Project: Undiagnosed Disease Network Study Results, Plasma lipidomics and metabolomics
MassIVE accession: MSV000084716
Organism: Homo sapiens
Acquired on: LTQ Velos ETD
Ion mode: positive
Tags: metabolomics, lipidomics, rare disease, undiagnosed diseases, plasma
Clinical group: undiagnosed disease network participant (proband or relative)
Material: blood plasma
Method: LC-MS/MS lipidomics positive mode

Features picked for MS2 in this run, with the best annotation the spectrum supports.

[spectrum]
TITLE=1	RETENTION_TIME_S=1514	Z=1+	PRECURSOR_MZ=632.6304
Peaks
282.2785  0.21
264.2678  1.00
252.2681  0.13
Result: Lipid: Cer 18:1;O2/24:0 (C42H83NO3, [M+H-H2O]+).
Annotated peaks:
m/z 282.2785 C18H36NO+
m/z 264.2678 C18H34N+
m/z 252.2681 C17H34N+

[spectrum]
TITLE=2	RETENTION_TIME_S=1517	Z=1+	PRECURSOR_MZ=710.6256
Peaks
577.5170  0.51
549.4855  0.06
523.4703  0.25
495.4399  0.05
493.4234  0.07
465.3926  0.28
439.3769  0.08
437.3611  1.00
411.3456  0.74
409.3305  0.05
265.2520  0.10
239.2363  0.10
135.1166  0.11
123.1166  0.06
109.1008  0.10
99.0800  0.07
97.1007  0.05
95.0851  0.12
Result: [M+NH4]+ of TG 40:1, C43H80O6 (rule-based lipid annotation).
Annotated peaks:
m/z 577.5170 C37H69O4+
m/z 549.4855 C35H65O4+
m/z 523.4703 C33H63O4+
m/z 495.4399 C31H59O4+
m/z 493.4234 C31H57O4+
m/z 465.3926 C29H53O4+
m/z 439.3769 C27H51O4+
m/z 437.3611 C27H49O4+
m/z 411.3456 C25H47O4+
m/z 409.3305 C25H45O4+
m/z 265.2520 C18H33O+
m/z 239.2363 C16H31O+
m/z 135.1166 C10H15+
m/z 123.1166 C9H15+
m/z 109.1008 C8H13+
m/z 99.0800 C6H11O+
m/z 97.1007 C7H13+
m/z 95.0851 C7H11+

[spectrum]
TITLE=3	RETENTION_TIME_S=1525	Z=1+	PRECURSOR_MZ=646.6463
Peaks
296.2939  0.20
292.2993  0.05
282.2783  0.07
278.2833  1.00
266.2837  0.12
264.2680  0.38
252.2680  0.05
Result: [M+H-H2O]+ of Cer 43:1;O2, C43H85NO3 (rule-based lipid annotation).
Annotated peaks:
m/z 296.2939 C19H38NO+
m/z 292.2993 C20H38N+
m/z 282.2783 C18H36NO+
m/z 278.2833 C19H36N+
m/z 266.2837 C18H36N+
m/z 264.2680 C18H34N+
m/z 252.2680 C17H34N+

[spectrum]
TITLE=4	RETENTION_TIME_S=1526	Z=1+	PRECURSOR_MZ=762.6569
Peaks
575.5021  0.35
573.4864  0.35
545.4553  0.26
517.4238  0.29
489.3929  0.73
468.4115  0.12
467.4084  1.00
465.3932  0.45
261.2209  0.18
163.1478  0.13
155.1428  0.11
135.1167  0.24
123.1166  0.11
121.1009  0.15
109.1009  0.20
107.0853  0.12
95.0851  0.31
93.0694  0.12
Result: triacylglycerol; TG 44:3; C47H84O6; [M+NH4]+.
Annotated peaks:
m/z 575.5021 C37H67O4+
m/z 573.4864 C37H65O4+
m/z 545.4553 C35H61O4+
m/z 517.4238 C33H57O4+
m/z 489.3929 C31H53O4+
m/z 467.4084 C29H55O4+
m/z 465.3932 C29H53O4+
m/z 261.2209 C18H29O+
m/z 163.1478 C12H19+
m/z 155.1428 C10H19O+
m/z 135.1167 C10H15+
m/z 123.1166 C9H15+
m/z 121.1009 C9H13+
m/z 109.1009 C8H13+
m/z 107.0853 C8H11+
m/z 95.0851 C7H11+
m/z 93.0694 C7H9+

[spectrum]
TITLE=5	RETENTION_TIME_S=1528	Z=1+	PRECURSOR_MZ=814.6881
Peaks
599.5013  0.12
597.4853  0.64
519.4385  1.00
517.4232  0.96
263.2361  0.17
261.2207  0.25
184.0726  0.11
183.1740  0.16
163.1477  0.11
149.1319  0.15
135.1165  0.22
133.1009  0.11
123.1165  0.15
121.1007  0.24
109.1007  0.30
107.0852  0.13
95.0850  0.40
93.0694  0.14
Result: Lipid: TG 48:5 (C51H88O6, [M+NH4]+). Only the total of carbons and double bonds is known.
Annotated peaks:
m/z 599.5013 C39H67O4+
m/z 597.4853 C39H65O4+
m/z 519.4385 C33H59O4+
m/z 517.4232 C33H57O4+
m/z 263.2361 C18H31O+
m/z 261.2207 C18H29O+
m/z 183.1740 C12H23O+
m/z 163.1477 C12H19+
m/z 149.1319 C11H17+
m/z 135.1165 C10H15+
m/z 133.1009 C10H13+
m/z 123.1165 C9H15+
m/z 121.1007 C9H13+
m/z 109.1007 C8H13+
m/z 107.0852 C8H11+
m/z 95.0850 C7H11+
m/z 93.0694 C7H9+

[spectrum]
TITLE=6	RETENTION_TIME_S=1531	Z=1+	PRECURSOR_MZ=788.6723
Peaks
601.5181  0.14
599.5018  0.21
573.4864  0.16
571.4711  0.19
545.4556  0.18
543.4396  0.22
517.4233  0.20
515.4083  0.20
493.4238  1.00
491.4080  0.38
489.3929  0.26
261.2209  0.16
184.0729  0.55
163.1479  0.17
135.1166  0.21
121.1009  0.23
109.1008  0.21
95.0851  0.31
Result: Lipid: TG 46:4 (C49H86O6, [M+NH4]+).
Annotated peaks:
m/z 601.5181 C39H69O4+
m/z 599.5018 C39H67O4+
m/z 573.4864 C37H65O4+
m/z 571.4711 C37H63O4+
m/z 545.4556 C35H61O4+
m/z 543.4396 C35H59O4+
m/z 517.4233 C33H57O4+
m/z 515.4083 C33H55O4+
m/z 493.4238 C31H57O4+
m/z 491.4080 C31H55O4+
m/z 489.3929 C31H53O4+
m/z 261.2209 C18H29O+
m/z 163.1479 C12H19+
m/z 135.1166 C10H15+
m/z 121.1009 C9H13+
m/z 109.1008 C8H13+
m/z 95.0851 C7H11+

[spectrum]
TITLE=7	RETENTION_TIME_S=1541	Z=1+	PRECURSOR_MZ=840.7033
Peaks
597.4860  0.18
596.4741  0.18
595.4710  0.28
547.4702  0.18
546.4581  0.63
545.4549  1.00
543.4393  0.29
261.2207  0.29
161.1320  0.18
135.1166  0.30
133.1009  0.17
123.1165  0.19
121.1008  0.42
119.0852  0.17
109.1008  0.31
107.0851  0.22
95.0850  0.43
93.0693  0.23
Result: Level 3: TG 50:6 | C53H90O6 | [M+NH4]+. Sum composition; the individual chains are not resolved.
Annotated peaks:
m/z 597.4860 C39H65O4+
m/z 595.4710 C39H63O4+
m/z 547.4702 C35H63O4+
m/z 545.4549 C35H61O4+
m/z 543.4393 C35H59O4+
m/z 261.2207 C18H29O+
m/z 161.1320 C12H17+
m/z 135.1166 C10H15+
m/z 133.1009 C10H13+
m/z 123.1165 C9H15+
m/z 121.1008 C9H13+
m/z 119.0852 C9H11+
m/z 109.1008 C8H13+
m/z 107.0851 C8H11+
m/z 95.0850 C7H11+
m/z 93.0693 C7H9+

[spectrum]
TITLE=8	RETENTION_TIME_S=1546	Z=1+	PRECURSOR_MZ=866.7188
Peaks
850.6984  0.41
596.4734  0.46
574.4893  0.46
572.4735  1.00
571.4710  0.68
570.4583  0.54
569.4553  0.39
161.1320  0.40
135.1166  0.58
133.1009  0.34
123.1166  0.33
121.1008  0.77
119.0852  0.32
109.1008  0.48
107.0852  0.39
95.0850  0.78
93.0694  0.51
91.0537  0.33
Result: triacylglycerol; TG 52:7; C55H92O6; [M+NH4]+.
Annotated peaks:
m/z 571.4710 C37H63O4+
m/z 569.4553 C37H61O4+
m/z 161.1320 C12H17+
m/z 135.1166 C10H15+
m/z 133.1009 C10H13+
m/z 123.1166 C9H15+
m/z 121.1008 C9H13+
m/z 119.0852 C9H11+
m/z 109.1008 C8H13+
m/z 107.0852 C8H11+
m/z 95.0850 C7H11+
m/z 93.0694 C7H9+
m/z 91.0537 C7H7+

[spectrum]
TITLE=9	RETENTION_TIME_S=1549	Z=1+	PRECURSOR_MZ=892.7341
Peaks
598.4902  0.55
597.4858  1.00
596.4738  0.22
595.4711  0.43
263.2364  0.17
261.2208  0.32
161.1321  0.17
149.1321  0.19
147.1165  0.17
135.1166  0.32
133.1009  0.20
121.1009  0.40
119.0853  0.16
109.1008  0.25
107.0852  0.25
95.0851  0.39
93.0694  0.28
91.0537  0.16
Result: [M+NH4]+ of TG 54:8, C57H94O6 (rule-based lipid annotation). Only the total of carbons and double bonds is known.
Annotated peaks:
m/z 597.4858 C39H65O4+
m/z 595.4711 C39H63O4+
m/z 263.2364 C18H31O+
m/z 261.2208 C18H29O+
m/z 161.1321 C12H17+
m/z 149.1321 C11H17+
m/z 147.1165 C11H15+
m/z 135.1166 C10H15+
m/z 133.1009 C10H13+
m/z 121.1009 C9H13+
m/z 119.0853 C9H11+
m/z 109.1008 C8H13+
m/z 107.0852 C8H11+
m/z 95.0851 C7H11+
m/z 93.0694 C7H9+
m/z 91.0537 C7H7+

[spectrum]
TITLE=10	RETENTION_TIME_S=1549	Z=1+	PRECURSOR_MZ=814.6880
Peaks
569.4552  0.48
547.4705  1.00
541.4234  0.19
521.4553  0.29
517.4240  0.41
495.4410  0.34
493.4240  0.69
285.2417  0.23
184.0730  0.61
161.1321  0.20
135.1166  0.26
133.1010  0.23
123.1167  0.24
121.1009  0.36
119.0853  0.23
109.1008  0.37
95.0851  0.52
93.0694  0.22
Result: Lipid: TG 48:5 (C51H88O6, [M+NH4]+). Only the total of carbons and double bonds is known.
Annotated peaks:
m/z 569.4552 C37H61O4+
m/z 547.4705 C35H63O4+
m/z 541.4234 C35H57O4+
m/z 521.4553 C33H61O4+
m/z 517.4240 C33H57O4+
m/z 495.4410 C31H59O4+
m/z 493.4240 C31H57O4+
m/z 285.2417 C17H33O3+
m/z 161.1321 C12H17+
m/z 135.1166 C10H15+
m/z 133.1010 C10H13+
m/z 123.1167 C9H15+
m/z 121.1009 C9H13+
m/z 119.0853 C9H11+
m/z 109.1008 C8H13+
m/z 95.0851 C7H11+
m/z 93.0694 C7H9+

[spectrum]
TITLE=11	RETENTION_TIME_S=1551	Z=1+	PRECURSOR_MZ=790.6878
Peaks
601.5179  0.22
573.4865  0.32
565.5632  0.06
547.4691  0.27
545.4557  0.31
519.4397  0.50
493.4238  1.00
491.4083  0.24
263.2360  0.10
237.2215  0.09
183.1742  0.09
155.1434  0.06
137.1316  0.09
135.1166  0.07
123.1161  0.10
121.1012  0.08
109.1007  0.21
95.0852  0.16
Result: triacylglycerol; TG 46:3; C49H88O6; [M+NH4]+. Only the total of carbons and double bonds is known.
Annotated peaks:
m/z 601.5179 C39H69O4+
m/z 573.4865 C37H65O4+
m/z 547.4691 C35H63O4+
m/z 545.4557 C35H61O4+
m/z 519.4397 C33H59O4+
m/z 493.4238 C31H57O4+
m/z 491.4083 C31H55O4+
m/z 263.2360 C18H31O+
m/z 237.2215 C16H29O+
m/z 183.1742 C12H23O+
m/z 155.1434 C10H19O+
m/z 137.1316 C10H17+
m/z 135.1166 C10H15+
m/z 123.1161 C9H15+
m/z 121.1012 C9H13+
m/z 109.1007 C8H13+
m/z 95.0852 C7H11+

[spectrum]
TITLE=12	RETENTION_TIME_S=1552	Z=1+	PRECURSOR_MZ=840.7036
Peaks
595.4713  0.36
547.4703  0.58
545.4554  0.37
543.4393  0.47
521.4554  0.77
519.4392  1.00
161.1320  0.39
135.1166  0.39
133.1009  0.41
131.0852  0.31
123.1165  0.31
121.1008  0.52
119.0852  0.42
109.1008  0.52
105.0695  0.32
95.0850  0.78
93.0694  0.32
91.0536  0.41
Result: [M+NH4]+ of TG 50:6, C53H90O6 (rule-based lipid annotation). Sum composition; the individual chains are not resolved.
Annotated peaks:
m/z 595.4713 C39H63O4+
m/z 547.4703 C35H63O4+
m/z 545.4554 C35H61O4+
m/z 543.4393 C35H59O4+
m/z 521.4554 C33H61O4+
m/z 519.4392 C33H59O4+
m/z 161.1320 C12H17+
m/z 135.1166 C10H15+
m/z 133.1009 C10H13+
m/z 131.0852 C10H11+
m/z 123.1165 C9H15+
m/z 121.1008 C9H13+
m/z 119.0852 C9H11+
m/z 109.1008 C8H13+
m/z 105.0695 C8H9+
m/z 95.0850 C7H11+
m/z 93.0694 C7H9+
m/z 91.0536 C7H7+

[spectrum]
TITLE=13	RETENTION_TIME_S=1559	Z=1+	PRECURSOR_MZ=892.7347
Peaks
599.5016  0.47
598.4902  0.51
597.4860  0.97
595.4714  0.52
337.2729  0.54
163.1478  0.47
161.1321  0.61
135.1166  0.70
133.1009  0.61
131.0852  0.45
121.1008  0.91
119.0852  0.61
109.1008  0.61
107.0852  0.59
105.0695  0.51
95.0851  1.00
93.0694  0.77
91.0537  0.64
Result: Level 3: TG 54:8 | C57H94O6 | [M+NH4]+. Sum composition; the individual chains are not resolved.
Annotated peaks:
m/z 599.5016 C39H67O4+
m/z 597.4860 C39H65O4+
m/z 595.4714 C39H63O4+
m/z 337.2729 C21H37O3+
m/z 163.1478 C12H19+
m/z 161.1321 C12H17+
m/z 135.1166 C10H15+
m/z 133.1009 C10H13+
m/z 131.0852 C10H11+
m/z 121.1008 C9H13+
m/z 119.0852 C9H11+
m/z 109.1008 C8H13+
m/z 107.0852 C8H11+
m/z 105.0695 C8H9+
m/z 95.0851 C7H11+
m/z 93.0694 C7H9+
m/z 91.0537 C7H7+

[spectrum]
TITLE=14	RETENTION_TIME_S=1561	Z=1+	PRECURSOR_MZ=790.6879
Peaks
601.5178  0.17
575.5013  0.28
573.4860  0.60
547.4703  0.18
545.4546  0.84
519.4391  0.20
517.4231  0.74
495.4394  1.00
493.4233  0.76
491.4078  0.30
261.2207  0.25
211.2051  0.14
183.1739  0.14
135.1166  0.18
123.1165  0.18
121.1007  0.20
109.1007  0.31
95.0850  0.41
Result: Lipid: TG 46:3 (C49H88O6, [M+NH4]+). Only the total of carbons and double bonds is known.
Annotated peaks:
m/z 601.5178 C39H69O4+
m/z 575.5013 C37H67O4+
m/z 573.4860 C37H65O4+
m/z 547.4703 C35H63O4+
m/z 545.4546 C35H61O4+
m/z 519.4391 C33H59O4+
m/z 517.4231 C33H57O4+
m/z 495.4394 C31H59O4+
m/z 493.4233 C31H57O4+
m/z 491.4078 C31H55O4+
m/z 261.2207 C18H29O+
m/z 211.2051 C14H27O+
m/z 183.1739 C12H23O+
m/z 135.1166 C10H15+
m/z 123.1165 C9H15+
m/z 121.1007 C9H13+
m/z 109.1007 C8H13+
m/z 95.0850 C7H11+

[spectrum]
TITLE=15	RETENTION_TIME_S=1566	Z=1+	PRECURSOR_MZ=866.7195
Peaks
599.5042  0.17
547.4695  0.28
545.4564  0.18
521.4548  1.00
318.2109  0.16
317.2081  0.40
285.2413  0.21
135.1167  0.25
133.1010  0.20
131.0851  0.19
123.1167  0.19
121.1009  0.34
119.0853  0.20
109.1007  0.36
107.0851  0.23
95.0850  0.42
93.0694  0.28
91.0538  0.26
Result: Ion C55H96NO6+, likely [M+NH4]+ of C55H92O6; structure open. Class: Glycerolipids.
Annotated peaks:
m/z 547.4695 C35H63O4+
m/z 545.4564 C35H61O4+
m/z 521.4548 C33H61O4+
m/z 285.2413 C17H33O3+
m/z 135.1167 C10H15+
m/z 133.1010 C10H13+
m/z 131.0851 C10H11+
m/z 123.1167 C9H15+
m/z 121.1009 C9H13+
m/z 119.0853 C9H11+
m/z 109.1007 C8H13+
m/z 107.0851 C8H11+
m/z 95.0850 C7H11+
m/z 93.0694 C7H9+
m/z 91.0538 C7H7+

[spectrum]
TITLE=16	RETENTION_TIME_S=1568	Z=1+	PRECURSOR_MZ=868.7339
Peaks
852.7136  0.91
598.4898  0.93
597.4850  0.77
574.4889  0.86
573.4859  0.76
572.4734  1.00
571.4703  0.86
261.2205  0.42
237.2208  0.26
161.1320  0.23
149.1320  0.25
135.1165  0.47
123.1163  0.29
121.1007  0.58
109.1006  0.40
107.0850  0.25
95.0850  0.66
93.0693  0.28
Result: Lipid: TG 52:6 (C55H94O6, [M+NH4]+). Only the total of carbons and double bonds is known.
Annotated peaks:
m/z 597.4850 C39H65O4+
m/z 573.4859 C37H65O4+
m/z 571.4703 C37H63O4+
m/z 261.2205 C18H29O+
m/z 237.2208 C16H29O+
m/z 161.1320 C12H17+
m/z 149.1320 C11H17+
m/z 135.1165 C10H15+
m/z 123.1163 C9H15+
m/z 121.1007 C9H13+
m/z 109.1006 C8H13+
m/z 107.0850 C8H11+
m/z 95.0850 C7H11+
m/z 93.0693 C7H9+

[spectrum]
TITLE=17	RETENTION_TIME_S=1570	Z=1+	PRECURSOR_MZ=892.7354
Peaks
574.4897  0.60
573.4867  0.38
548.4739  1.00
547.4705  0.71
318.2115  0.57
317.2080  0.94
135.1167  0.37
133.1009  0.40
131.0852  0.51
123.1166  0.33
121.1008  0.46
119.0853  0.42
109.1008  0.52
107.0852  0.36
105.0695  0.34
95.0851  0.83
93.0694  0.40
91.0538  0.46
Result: Level 3: TG 54:8 | C57H94O6 | [M+NH4]+.
Annotated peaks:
m/z 573.4867 C37H65O4+
m/z 547.4705 C35H63O4+
m/z 135.1167 C10H15+
m/z 133.1009 C10H13+
m/z 131.0852 C10H11+
m/z 123.1166 C9H15+
m/z 121.1008 C9H13+
m/z 119.0853 C9H11+
m/z 109.1008 C8H13+
m/z 107.0852 C8H11+
m/z 105.0695 C8H9+
m/z 95.0851 C7H11+
m/z 93.0694 C7H9+
m/z 91.0538 C7H7+

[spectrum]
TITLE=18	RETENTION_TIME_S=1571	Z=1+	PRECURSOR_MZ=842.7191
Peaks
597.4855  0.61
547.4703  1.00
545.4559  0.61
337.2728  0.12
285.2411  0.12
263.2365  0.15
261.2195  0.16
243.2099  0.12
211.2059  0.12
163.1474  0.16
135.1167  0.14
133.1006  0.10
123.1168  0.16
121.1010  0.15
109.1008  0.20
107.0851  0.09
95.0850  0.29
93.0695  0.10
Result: Level 3: TG 50:5 | C53H92O6 | [M+NH4]+.
Annotated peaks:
m/z 597.4855 C39H65O4+
m/z 547.4703 C35H63O4+
m/z 545.4559 C35H61O4+
m/z 337.2728 C21H37O3+
m/z 285.2411 C17H33O3+
m/z 263.2365 C18H31O+
m/z 261.2195 C18H29O+
m/z 243.2099 C18H27+
m/z 211.2059 C14H27O+
m/z 163.1474 C12H19+
m/z 135.1167 C10H15+
m/z 133.1006 C10H13+
m/z 123.1168 C9H15+
m/z 121.1010 C9H13+
m/z 109.1008 C8H13+
m/z 107.0851 C8H11+
m/z 95.0850 C7H11+
m/z 93.0695 C7H9+

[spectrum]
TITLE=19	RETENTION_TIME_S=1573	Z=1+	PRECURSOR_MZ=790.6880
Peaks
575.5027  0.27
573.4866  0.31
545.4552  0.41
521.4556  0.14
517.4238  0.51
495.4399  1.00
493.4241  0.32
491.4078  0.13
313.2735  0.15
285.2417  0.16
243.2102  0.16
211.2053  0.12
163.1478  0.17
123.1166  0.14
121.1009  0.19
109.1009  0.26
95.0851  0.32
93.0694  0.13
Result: [M+NH4]+ of TG 46:3, C49H88O6 (rule-based lipid annotation).
Annotated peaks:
m/z 575.5027 C37H67O4+
m/z 573.4866 C37H65O4+
m/z 545.4552 C35H61O4+
m/z 521.4556 C33H61O4+
m/z 517.4238 C33H57O4+
m/z 495.4399 C31H59O4+
m/z 493.4241 C31H57O4+
m/z 491.4078 C31H55O4+
m/z 313.2735 C19H37O3+
m/z 285.2417 C17H33O3+
m/z 243.2102 C18H27+
m/z 211.2053 C14H27O+
m/z 163.1478 C12H19+
m/z 123.1166 C9H15+
m/z 121.1009 C9H13+
m/z 109.1009 C8H13+
m/z 95.0851 C7H11+
m/z 93.0694 C7H9+

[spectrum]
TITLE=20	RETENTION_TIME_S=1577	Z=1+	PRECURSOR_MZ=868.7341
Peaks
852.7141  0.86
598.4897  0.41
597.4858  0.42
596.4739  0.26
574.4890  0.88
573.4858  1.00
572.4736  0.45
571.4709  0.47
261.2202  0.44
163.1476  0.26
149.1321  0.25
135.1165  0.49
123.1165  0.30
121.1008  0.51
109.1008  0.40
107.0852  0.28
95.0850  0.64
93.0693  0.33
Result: Level 3: TG 52:6 | C55H94O6 | [M+NH4]+. Only the total of carbons and double bonds is known.
Annotated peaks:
m/z 597.4858 C39H65O4+
m/z 573.4858 C37H65O4+
m/z 571.4709 C37H63O4+
m/z 261.2202 C18H29O+
m/z 163.1476 C12H19+
m/z 149.1321 C11H17+
m/z 135.1165 C10H15+
m/z 123.1165 C9H15+
m/z 121.1008 C9H13+
m/z 109.1008 C8H13+
m/z 107.0852 C8H11+
m/z 95.0850 C7H11+
m/z 93.0693 C7H9+

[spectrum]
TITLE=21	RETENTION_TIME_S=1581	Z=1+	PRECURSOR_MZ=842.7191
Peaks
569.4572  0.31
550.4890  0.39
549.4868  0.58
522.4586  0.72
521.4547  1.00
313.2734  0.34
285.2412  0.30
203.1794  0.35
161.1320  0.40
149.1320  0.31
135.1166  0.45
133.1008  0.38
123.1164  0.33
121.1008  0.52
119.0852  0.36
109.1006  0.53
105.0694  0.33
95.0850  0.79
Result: [M+NH4]+ of TG 50:5, C53H92O6 (rule-based lipid annotation). Only the total of carbons and double bonds is known.
Annotated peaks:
m/z 549.4868 C35H65O4+
m/z 521.4547 C33H61O4+
m/z 313.2734 C19H37O3+
m/z 285.2412 C17H33O3+
m/z 203.1794 C15H23+
m/z 161.1320 C12H17+
m/z 149.1320 C11H17+
m/z 135.1166 C10H15+
m/z 133.1008 C10H13+
m/z 123.1164 C9H15+
m/z 121.1008 C9H13+
m/z 119.0852 C9H11+
m/z 109.1006 C8H13+
m/z 105.0694 C8H9+
m/z 95.0850 C7H11+

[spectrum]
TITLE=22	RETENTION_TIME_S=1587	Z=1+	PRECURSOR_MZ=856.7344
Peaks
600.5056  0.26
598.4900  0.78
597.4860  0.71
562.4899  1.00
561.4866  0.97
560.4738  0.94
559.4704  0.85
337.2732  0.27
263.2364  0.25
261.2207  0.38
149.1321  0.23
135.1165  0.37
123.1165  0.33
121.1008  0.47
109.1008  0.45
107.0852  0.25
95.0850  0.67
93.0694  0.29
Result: Level 3: TG 51:5 | C54H94O6 | [M+NH4]+. Sum composition; the individual chains are not resolved.
Annotated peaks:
m/z 597.4860 C39H65O4+
m/z 561.4866 C36H65O4+
m/z 559.4704 C36H63O4+
m/z 337.2732 C21H37O3+
m/z 263.2364 C18H31O+
m/z 261.2207 C18H29O+
m/z 149.1321 C11H17+
m/z 135.1165 C10H15+
m/z 123.1165 C9H15+
m/z 121.1008 C9H13+
m/z 109.1008 C8H13+
m/z 107.0852 C8H11+
m/z 95.0850 C7H11+
m/z 93.0694 C7H9+

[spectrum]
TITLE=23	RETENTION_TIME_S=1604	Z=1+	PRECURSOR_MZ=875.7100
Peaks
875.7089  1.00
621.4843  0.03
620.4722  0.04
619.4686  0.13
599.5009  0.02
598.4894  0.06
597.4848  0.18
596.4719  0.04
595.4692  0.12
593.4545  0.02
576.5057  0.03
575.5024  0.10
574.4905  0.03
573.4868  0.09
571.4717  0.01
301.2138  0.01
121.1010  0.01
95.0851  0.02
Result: Ion C55H96NaO6+, likely [M+Na]+ of C55H96O6; structure open. Class: Glycerolipids.
Annotated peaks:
m/z 875.7089 precursor
m/z 619.4686 C39H64NaO4+
m/z 575.5024 C37H67O4+
m/z 573.4868 C37H65O4+
m/z 571.4717 C37H63O4+
m/z 301.2138 C18H30NaO2+
m/z 121.1010 C9H13+
m/z 95.0851 C7H11+

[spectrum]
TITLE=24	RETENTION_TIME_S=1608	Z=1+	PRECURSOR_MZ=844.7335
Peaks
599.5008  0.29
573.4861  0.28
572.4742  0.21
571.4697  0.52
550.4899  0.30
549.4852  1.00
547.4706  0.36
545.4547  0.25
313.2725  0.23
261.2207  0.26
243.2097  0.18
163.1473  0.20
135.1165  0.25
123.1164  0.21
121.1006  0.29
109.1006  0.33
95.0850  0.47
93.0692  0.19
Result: Level 3: TG 50:4 | C53H94O6 | [M+NH4]+. Only the total of carbons and double bonds is known.
Annotated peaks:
m/z 599.5008 C39H67O4+
m/z 573.4861 C37H65O4+
m/z 571.4697 C37H63O4+
m/z 549.4852 C35H65O4+
m/z 547.4706 C35H63O4+
m/z 545.4547 C35H61O4+
m/z 313.2725 C19H37O3+
m/z 261.2207 C18H29O+
m/z 243.2097 C18H27+
m/z 163.1473 C12H19+
m/z 135.1165 C10H15+
m/z 123.1164 C9H15+
m/z 121.1006 C9H13+
m/z 109.1006 C8H13+
m/z 95.0850 C7H11+
m/z 93.0692 C7H9+

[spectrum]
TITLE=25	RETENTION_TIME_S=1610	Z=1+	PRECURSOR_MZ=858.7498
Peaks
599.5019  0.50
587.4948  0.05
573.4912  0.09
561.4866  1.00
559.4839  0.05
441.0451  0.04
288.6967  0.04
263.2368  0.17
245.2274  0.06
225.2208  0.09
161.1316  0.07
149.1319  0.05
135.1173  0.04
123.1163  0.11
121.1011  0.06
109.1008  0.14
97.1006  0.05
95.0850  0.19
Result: Level 3: TG 51:4 | C54H96O6 | [M+NH4]+.
Annotated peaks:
m/z 599.5019 C39H67O4+
m/z 561.4866 C36H65O4+
m/z 263.2368 C18H31O+
m/z 225.2208 C15H29O+
m/z 161.1316 C12H17+
m/z 149.1319 C11H17+
m/z 135.1173 C10H15+
m/z 123.1163 C9H15+
m/z 121.1011 C9H13+
m/z 109.1008 C8H13+
m/z 97.1006 C7H13+
m/z 95.0850 C7H11+

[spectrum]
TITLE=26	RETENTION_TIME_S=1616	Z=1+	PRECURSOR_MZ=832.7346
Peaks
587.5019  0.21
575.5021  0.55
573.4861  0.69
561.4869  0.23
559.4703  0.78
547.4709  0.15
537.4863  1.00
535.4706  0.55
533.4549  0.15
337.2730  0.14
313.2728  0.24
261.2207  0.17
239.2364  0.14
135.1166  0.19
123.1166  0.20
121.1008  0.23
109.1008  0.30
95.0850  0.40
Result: triacylglycerol; TG 49:3; C52H94O6; [M+NH4]+.
Annotated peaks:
m/z 587.5019 C38H67O4+
m/z 575.5021 C37H67O4+
m/z 573.4861 C37H65O4+
m/z 561.4869 C36H65O4+
m/z 559.4703 C36H63O4+
m/z 547.4709 C35H63O4+
m/z 537.4863 C34H65O4+
m/z 535.4706 C34H63O4+
m/z 533.4549 C34H61O4+
m/z 337.2730 C21H37O3+
m/z 313.2728 C19H37O3+
m/z 261.2207 C18H29O+
m/z 239.2364 C16H31O+
m/z 135.1166 C10H15+
m/z 123.1166 C9H15+
m/z 121.1008 C9H13+
m/z 109.1008 C8H13+
m/z 95.0850 C7H11+

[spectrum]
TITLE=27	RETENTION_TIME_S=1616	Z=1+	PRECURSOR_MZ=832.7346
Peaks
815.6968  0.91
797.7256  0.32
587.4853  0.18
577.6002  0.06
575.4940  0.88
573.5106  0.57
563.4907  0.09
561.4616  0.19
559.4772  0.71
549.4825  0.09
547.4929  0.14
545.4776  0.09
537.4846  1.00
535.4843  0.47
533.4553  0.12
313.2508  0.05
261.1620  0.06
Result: The ion is C52H98NO6+. Class: Glycerolipids.
Annotated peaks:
m/z 797.7256 C52H95NO4+•
m/z 573.5106 C37H67NO3+•
m/z 547.4929 C32H67O6+
m/z 545.4776 C32H65O6+
m/z 537.4846 C34H65O4+
m/z 533.4553 C34H61O4+
m/z 313.2508 C22H33O+

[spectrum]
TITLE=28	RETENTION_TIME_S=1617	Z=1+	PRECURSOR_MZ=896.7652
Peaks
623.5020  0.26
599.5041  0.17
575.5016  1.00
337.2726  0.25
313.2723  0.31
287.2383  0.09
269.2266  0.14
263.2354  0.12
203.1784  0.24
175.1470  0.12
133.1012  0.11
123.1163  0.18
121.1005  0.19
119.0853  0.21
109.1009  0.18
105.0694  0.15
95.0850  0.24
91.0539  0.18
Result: Tentative composition C57H102NO6+.
Annotated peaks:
m/z 623.5020 C41H67O4+
m/z 575.5016 C37H67O4+
m/z 337.2726 C21H37O3+
m/z 313.2723 C19H37O3+
m/z 269.2266 C20H29+
m/z 263.2354 C18H31O+
m/z 203.1784 C15H23+
m/z 175.1470 C13H19+
m/z 133.1012 C10H13+
m/z 123.1163 C9H15+
m/z 121.1005 C9H13+
m/z 119.0853 C9H11+
m/z 109.1009 C8H13+
m/z 105.0694 C8H9+
m/z 95.0850 C7H11+
m/z 91.0539 C7H7+

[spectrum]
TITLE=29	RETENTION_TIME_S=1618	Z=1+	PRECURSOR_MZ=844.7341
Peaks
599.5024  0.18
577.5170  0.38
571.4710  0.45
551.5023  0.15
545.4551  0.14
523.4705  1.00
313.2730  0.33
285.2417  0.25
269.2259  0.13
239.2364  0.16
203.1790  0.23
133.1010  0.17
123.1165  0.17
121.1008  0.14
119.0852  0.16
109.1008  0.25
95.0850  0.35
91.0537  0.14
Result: Level 3: TG 50:4 | C53H94O6 | [M+NH4]+.
Annotated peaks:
m/z 599.5024 C39H67O4+
m/z 577.5170 C37H69O4+
m/z 571.4710 C37H63O4+
m/z 551.5023 C35H67O4+
m/z 545.4551 C35H61O4+
m/z 523.4705 C33H63O4+
m/z 313.2730 C19H37O3+
m/z 285.2417 C17H33O3+
m/z 269.2259 C20H29+
m/z 239.2364 C16H31O+
m/z 203.1790 C15H23+
m/z 133.1010 C10H13+
m/z 123.1165 C9H15+
m/z 121.1008 C9H13+
m/z 119.0852 C9H11+
m/z 109.1008 C8H13+
m/z 95.0850 C7H11+
m/z 91.0537 C7H7+
